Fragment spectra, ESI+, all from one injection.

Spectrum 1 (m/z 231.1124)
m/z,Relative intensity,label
72.0811,44,
74.0239,55,C2H4NO2+
86.0965,59,
102.0550,62,C4H8NO2+
118.0499,146,
130.0651,165,C9H8N+ indolylmethyl (quinolinium)
144.0808,228,C10H10N+ (C3H5NO2 lost)
146.0601,113,C9H8NO+ (C4H7NO lost)
154.0652,65,C11H8N+ (C2H7NO2 lost)
158.0966,1000,C11H12N+ (C2H3NO2 lost)
168.0809,167,C12H10N+ (CH5NO2 lost)
188.0706,279,C11H10NO2+ (C2H5N lost)
214.0863,270,C13H12NO2+ (NH3 lost)
231.1129,176,precursor
Result: Putatively Tetrahydroharman-3-carboxylic acid (C13H14N2O2, [M+H]+): CC1NC(C(=O)O)Cc2c1[nH]c1ccccc21. Observed at 1.7 min.

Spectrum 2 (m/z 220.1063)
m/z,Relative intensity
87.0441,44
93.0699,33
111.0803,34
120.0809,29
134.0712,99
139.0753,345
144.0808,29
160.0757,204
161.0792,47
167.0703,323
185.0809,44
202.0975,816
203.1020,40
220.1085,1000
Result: Unassigned. Observed at 1.7 min.

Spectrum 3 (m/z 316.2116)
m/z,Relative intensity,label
62.0605,56,C2H8NO+
81.0700,59,C6H9+
84.0809,30,
86.0965,22,
102.0913,1000,C5H12NO+
103.0945,27,
115.0389,43,C5H7O3+
123.1168,220,C9H15+
128.1069,36,
194.0573,24,
316.2115,387,precursor
Result: C16H30NO5+; most likely C16H29NO5 as [M+H]+. No structure assigned. Observed at 1.7 min.
Ranked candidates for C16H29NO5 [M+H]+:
  COC(=O)CCC(=O)OCCN1C(C)(C)CC(O)CC1(C)C: 11%
  CC1(C)CC(OC(=O)CCCC(=O)O)CC(C)(C)N1CCO (in silico): 3%
  COC(=O)CCC(=O)OC1CC(C)(C)N(CCO)C(C)(C)C1 (in silico): 3%
  other: 83%

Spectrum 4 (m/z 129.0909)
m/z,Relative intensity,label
55.0184,56,C3H3O+ (C4H10O lost)
55.0548,675,C4H7+ (C3H6O2 lost)
67.0546,22,
69.0702,469,C5H9+ (C2H4O2 lost)
83.0857,1000,C6H11+ (CH2O2 lost)
84.0810,28,
84.0889,35,
87.0805,35,
93.0700,20,
111.0805,84,C7H11O+ (H2O lost)
129.0910,37,precursor
Result: C7H13O2+; most likely C7H12O2 as [M+H]+. No structure assigned. Class: Lactones. Observed at 1.7 min.
Ranked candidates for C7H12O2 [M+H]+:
  CCC1CCCC(=O)O1: 4%
  4-butan-2-yloxetan-2-one, CCC(C)C1CC(=O)O1: 4%
  CC1CCC(=O)OC1C: 4%
  other: 88%

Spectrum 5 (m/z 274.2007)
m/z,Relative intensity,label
70.0655,472,C4H8N+
84.0809,634,C5H10N+
86.0965,911,C5H12N+
99.0442,397,C5H7O2+
101.0597,449,C5H9O2+
128.0706,856,C6H10NO2+
143.1069,548,C8H15O2+
153.0912,379,
156.0657,526,
174.0764,476,C7H12NO4+
202.0861,630,
215.0841,388,
256.1908,1000,C14H26NO3+ (H2O lost)
274.2030,548,precursor
Result: C14H28NO4+; most likely C14H27NO4 as [M+H]+. No structure assigned. Observed at 1.8 min.
Ranked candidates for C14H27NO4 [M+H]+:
  CCCCCC(C)(O)C(O)C1NC(=O)OCC1(C)C: 7%
  CCCC(O)(CCC)C(O)C1NC(=O)OCC1(C)C: 4%
  other: 89%

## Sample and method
Organism or sample type: Homo sapiens
Instrument: Q Exactive
Study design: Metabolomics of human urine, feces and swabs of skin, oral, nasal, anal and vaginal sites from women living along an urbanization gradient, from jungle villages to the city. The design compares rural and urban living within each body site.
Sample: extract: ethanol-water (9:1); method: C18 positive ESI, Q Exactive; clinical group: healthy; material: feces
Dataset: Amerindians UrbanizationGradient
Tags: feces, urine, skin, urban
Repository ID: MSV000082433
